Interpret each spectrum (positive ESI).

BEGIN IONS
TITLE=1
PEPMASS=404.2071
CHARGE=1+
288.301 7
239.946 7
216.094 68 C17H12+•
204.772 6
147.066 8 C6H11O4+
129.055 10 C6H9O3+
121.065 48 C8H9O+
107.086 6 C8H11+
105.070 100 C8H9+
93.006 6
83.050 6 C5H7O+
END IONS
Composition C22H30NO6+; not identified further. Estimated probability 0.92. It comes off at 91 s.

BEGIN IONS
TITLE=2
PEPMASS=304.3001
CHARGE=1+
304.300 100 C21H38N+ precursor
212.238 20 C14H30N+
91.055 24 C7H7+
58.066 7 C3H8N+
END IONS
[M]+ of C21H38N: Benzododecinium, CCCCCCCCCCCC[N+](C)(C)Cc1ccccc1, or an isomer much like it. Class: Benzene and substituted derivatives. Estimated probability 0.97. It comes off at 92 s.
Ranked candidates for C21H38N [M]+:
  0.97 Benzododecinium, CCCCCCCCCCCC[N+](C)(C)Cc1ccccc1
  0.03 none of these

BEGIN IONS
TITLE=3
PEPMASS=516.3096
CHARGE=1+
184.074 100 C5H15NO4P+
104.107 15 C5H14NO+
86.097 7 C5H12N+
END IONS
[M+H]+ of LPC 18:4, C26H46NO7P (rule-based lipid annotation). The chain is known only by its carbons and double bonds. It comes off at 109 s.

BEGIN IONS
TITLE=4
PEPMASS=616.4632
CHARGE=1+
581.378 9
367.259 5
229.216 4
217.200 15
216.124 6 C10H18NO4+
177.113 13 C8H17O4+
166.159 4 C11H20N+
133.086 45 C6H13O3+
123.117 5 C9H15+
117.092 6 C6H13O2+
100.113 7
89.060 100 C4H9O2+
87.045 6 C4H7O2+
85.102 27 C6H13+
84.081 6
73.066 9 C4H9O+
71.086 23 C5H11+
57.071 18 C4H9+
END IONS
Composition C30H66NO11+; not identified further. Class: Organooxygen compounds. Estimated probability 0.99. It comes off at 115 s.

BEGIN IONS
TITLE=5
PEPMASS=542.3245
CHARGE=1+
184.074 100 C5H15NO4P+
104.107 10 C5H14NO+
86.097 7 C5H12N+
END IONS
Fragments are those of a lysophosphatidylcholine. Mass fits LPC 20:5, C28H48NO7P, as [M+H]+. The chain is known only by its carbons and double bonds. It comes off at 117 s.

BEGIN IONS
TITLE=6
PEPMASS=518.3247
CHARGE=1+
184.074 100 C5H15NO4P+
104.107 25 C5H14NO+
86.097 7 C5H12N+
END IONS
LPC 18:3, C26H48NO7P, [M+H]+; lysophosphatidylcholine by its class-specific fragments. Double-bond position and branching are not determined. It comes off at 121 s.

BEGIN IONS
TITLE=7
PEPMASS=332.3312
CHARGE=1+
332.331 100 C23H42N+ precursor
312.104 1
292.100 2
240.269 20 C16H34N+
212.238 1 C14H30N+
119.086 8 C9H11+
91.055 25 C7H7+
58.066 8 C3H8N+
END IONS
Ion formula probably C23H42N+. Estimated probability 0.79. It comes off at 124 s.
Ranked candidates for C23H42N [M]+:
  0.27 dodecyl-[(4-ethylphenyl)methyl]-dimethylazanium, CCCCCCCCCCCC[N+](C)(C)Cc1ccc(CC)cc1
  0.08 Benzyl-dimethyl-tetradecylammonium, CCCCCCCCCCCCCC[N+](C)(C)Cc1ccccc1
  0.06 dodecyl-dimethyl-(1-phenylpropan-2-yl)azanium, CCCCCCCCCCCC[N+](C)(C)C(C)Cc1ccccc1
  0.59 none of these

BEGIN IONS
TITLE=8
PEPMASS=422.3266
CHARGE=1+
422.327 88 C25H44NO4+ precursor
144.102 6 C7H14NO2+
123.117 9 C9H15+
109.102 18 C8H13+
95.086 24 C7H11+
85.029 100 C4H5O2+
81.071 26 C6H9+
67.055 17 C5H7+
60.082 26 C3H10N+
END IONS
acylcarnitine; CAR 18:3; C25H43NO4; [M+H]+. It comes off at 125 s.

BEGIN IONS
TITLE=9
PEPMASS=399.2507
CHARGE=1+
381.316 6
381.131 8
299.162 29 C12H28O6P+ (piece *OP(=O)(OCCOCCCC)OCCOCCCC)
296.295 70
296.260 5
227.179 6
225.090 4 C8H18O5P+
216.959 16
216.933 10
213.164 7 C16H21+
199.073 100 C6H16O5P+
159.117 9 C12H15+
147.118 5 C11H15+
145.101 8 C11H13+
143.011 24 C2H8O5P+
135.117 5 C10H15+
133.101 5
125.000 6 C2H6O4P+
109.101 7 C8H13+
107.086 4 C8H11+
101.097 73 C6H13O+ (piece *CCOCCCC)
98.985 14 H4O4P+
85.029 32 C4H5O2+
83.086 41 C6H11+
69.070 5 C5H9+
59.050 10 C3H7O+
57.071 97 C4H9+ (piece *CCCC)
55.055 36 C4H7+
END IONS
Tri(butoxyethyl)phosphate, CCCCOCCOP(=O)(OCCOCCCC)OCCOCCCC; C18H39O7P, [M+H]+. No standard was run. Class: Organic phosphoric acids and derivatives. Estimated probability 0.93. It comes off at 130 s.
Ranked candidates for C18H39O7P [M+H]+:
  0.93 Tri(butoxyethyl)phosphate, CCCCOCCOP(=O)(OCCOCCCC)OCCOCCCC
  0.07 none of these

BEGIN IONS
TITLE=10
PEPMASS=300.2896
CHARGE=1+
300.290 100 C18H38NO2+ precursor
281.146 1
277.154 1
261.139 1
218.845 1
190.086 1
104.071 15 C4H10NO2+
97.011 1
85.102 1 C6H13+
85.077 3
84.081 2 C5H10N+
71.086 2 C5H11+
70.066 2 C4H8N+
58.066 7 C3H8N+
57.071 3 C4H9+
END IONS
Composition C18H38NO2+; not identified further. Estimated probability 1.00. It comes off at 137 s.
Ranked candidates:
  0.06 laurcetium, CCCCCCCCCCCC[N+](C)(C)CC(=O)OCC as [M]+
  0.04 carboxymethyl-dimethyl-tetradecylazanium, CCCCCCCCCCCCCC[N+](C)(C)CC(=O)O as [M+H]+
  0.90 none of these

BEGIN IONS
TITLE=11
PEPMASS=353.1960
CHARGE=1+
353.198 7 C19H29O6+ precursor
171.102 7 C9H15O3+
165.091 10 C10H13O2+
153.091 9 C9H13O2+
147.081 100 C10H11O+
111.081 16 C7H11O+
107.086 4 C8H11+
93.070 5 C7H9+
85.065 8 C5H9O+
81.071 7 C6H9+
57.071 6 C4H9+
END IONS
Composition C19H29O6+; not identified further. Estimated probability 0.98. It comes off at 138 s.

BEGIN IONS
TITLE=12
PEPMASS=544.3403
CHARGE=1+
184.074 100 C5H15NO4P+
104.108 16 C5H14NO+
86.097 6 C5H12N+
END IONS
Level 3: LPC 20:4 | C28H50NO7P | [M+H]+. It comes off at 140 s.

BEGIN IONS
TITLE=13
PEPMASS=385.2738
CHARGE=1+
345.143 21
173.132 10 C13H17+
159.117 16 C12H15+
157.101 11 C12H13+
147.117 14 C11H15+
145.101 25 C11H13+
143.086 13 C11H11+
135.117 17 C10H15+
133.101 27 C10H13+
131.086 39 C10H11+
129.070 10 C10H9+
121.101 24 C9H13+
119.086 45 C9H11+
119.050 21 C8H7O+
117.070 30 C9H9+
109.102 15 C8H13+
107.086 36 C8H11+
105.070 58 C8H9+
95.086 50 C7H11+
95.049 10 C6H7O+
93.070 91 C7H9+
91.055 78 C7H7+
81.070 70 C6H9+
79.055 91 C6H7+
69.071 21 C5H9+
67.055 100 C5H7+
57.034 23 C3H5O+
55.055 17 C4H7+
END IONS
Composition C25H37O3+; not identified further. Estimated probability 0.99. It comes off at 140 s.

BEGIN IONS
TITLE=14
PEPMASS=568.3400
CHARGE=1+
184.074 100 C5H15NO4P+
104.107 15 C5H14NO+
86.097 9 C5H12N+
END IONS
Level 3: LPC 22:6 | C30H50NO7P | [M+H]+. Double-bond position and branching are not determined. It comes off at 141 s.

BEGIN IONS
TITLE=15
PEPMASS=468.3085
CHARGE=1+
468.310 13 C22H47NO7P+ precursor
450.298 7 C22H45NO6P+
184.074 100 C5H15NO4P+
104.107 69 C5H14NO+
89.060 5 C4H9O2+
86.097 10 C5H12N+
END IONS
LPC 14:0, C22H46NO7P, [M+H]+; lysophosphatidylcholine by its class-specific fragments. It comes off at 143 s.

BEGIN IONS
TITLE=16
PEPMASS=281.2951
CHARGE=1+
281.295 100 C18H37N2+ precursor
223.094 1
109.102 1 C8H13+
97.102 1 C7H13+
95.086 1 C7H11+
85.076 1 C4H9N2+
83.086 1 C6H11+
69.070 1 C5H9+
END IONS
Ion formula probably C18H37N2+. Estimated probability 0.81. It comes off at 147 s.

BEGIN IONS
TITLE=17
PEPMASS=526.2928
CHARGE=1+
509.195 6
467.275 49
385.274 100
343.280 13
337.274 46 C21H37O3+
287.257 7
255.101 6 C9H20O6P+
227.201 7 C14H27O2+
145.101 7 C11H13+
133.101 10 C10H13+
131.086 14 C10H11+
121.101 8 C9H13+
119.086 14 C9H11+
117.070 7 C9H9+
109.102 6 C8H13+
107.086 13 C8H11+
105.070 12 C8H9+
104.107 28
95.086 15 C7H11+
93.070 19 C7H9+
91.055 17 C7H7+
89.060 9
86.097 44
81.071 18 C6H9+
79.055 18 C6H7+
69.070 7 C5H9+
67.055 24 C5H7+
62.061 7 C2H8NO+
END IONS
LPE 22:6, C27H44NO7P, [M+H]+; lysophosphatidylethanolamine by its class-specific fragments. It comes off at 148 s.

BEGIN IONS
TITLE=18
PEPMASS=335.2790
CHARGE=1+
315.125 74
295.119 90
216.923 10
195.122 12
177.112 5
151.096 4 C6H15O4+
147.081 11
133.086 32
109.101 7 C8H13+
107.071 5 C4H11O3+
95.086 7 C7H11+
89.060 100
85.102 27 C6H13+
83.086 6 C6H11+
81.070 6 C6H9+
71.086 25 C5H11+
69.071 4 C5H9+
57.071 23 C4H9+
END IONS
Likely formula C18H38O5 ([M+H]+, ion C18H39O5+). Class: Organooxygen compounds. Estimated probability 0.92. It comes off at 148 s.
Ranked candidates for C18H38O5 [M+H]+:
  0.41 2-[2-[2-(2-decoxyethoxy)ethoxy]ethoxy]ethanol, CCCCCCCCCCOCCOCCOCCOCCO
  0.59 none of these

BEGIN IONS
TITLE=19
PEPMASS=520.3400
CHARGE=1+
520.342 4 C26H51NO7P+ precursor
184.074 100 C5H15NO4P+
104.107 26 C5H14NO+
86.097 7 C5H12N+
END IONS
Level 3: LPC 18:2 | C26H50NO7P | [M+H]+. Double-bond position and branching are not determined. It comes off at 150 s.

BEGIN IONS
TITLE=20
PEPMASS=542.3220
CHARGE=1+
542.322 17 C26H50NNaO7P+ precursor
495.833 5
483.249 99 C23H41NaO7P+
359.256 6 C21H36NaO3+
337.274 38
184.074 43
146.982 100 C2H5NaO4P+
133.086 4
104.107 62 C5H14NO+
95.086 5 C7H11+
89.060 5
86.097 34 C5H12N+
69.071 4 C5H9+
END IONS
Likely formula C26H50NO7P ([M+Na]+, ion C26H50NNaO7P+). Class: Glycerophospholipids. Estimated probability 0.97. It comes off at 150 s.

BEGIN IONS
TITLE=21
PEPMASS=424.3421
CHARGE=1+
424.343 66 C25H46NO4+ precursor
97.102 4 C7H13+
85.029 100 C4H5O2+
83.086 6 C6H11+
69.071 8 C5H9+
60.082 17 C3H10N+
END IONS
Composition C25H46NO4+; not identified further. Class: Fatty Acyls. Estimated probability 1.00. It comes off at 153 s.

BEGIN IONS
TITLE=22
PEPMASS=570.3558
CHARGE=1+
184.074 100 C5H15NO4P+
104.108 14 C5H14NO+
86.097 7 C5H12N+
END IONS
Fragments are those of a lysophosphatidylcholine. Mass fits LPC 22:5, C30H52NO7P, as [M+H]+. It comes off at 164 s.

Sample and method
Species: Danio rerio
Acquired on: Thermo Q Exactive HF-X Orbitrap
This injection: method: reversed phase C18, positive/negative switching, lipidomics; genotype: wild type; time: 4 weeks; material: muscle; chromatography: Reversed phase; ACQUITY UPLC BEH C18 (100 x 2.1mm,1.7um)
Data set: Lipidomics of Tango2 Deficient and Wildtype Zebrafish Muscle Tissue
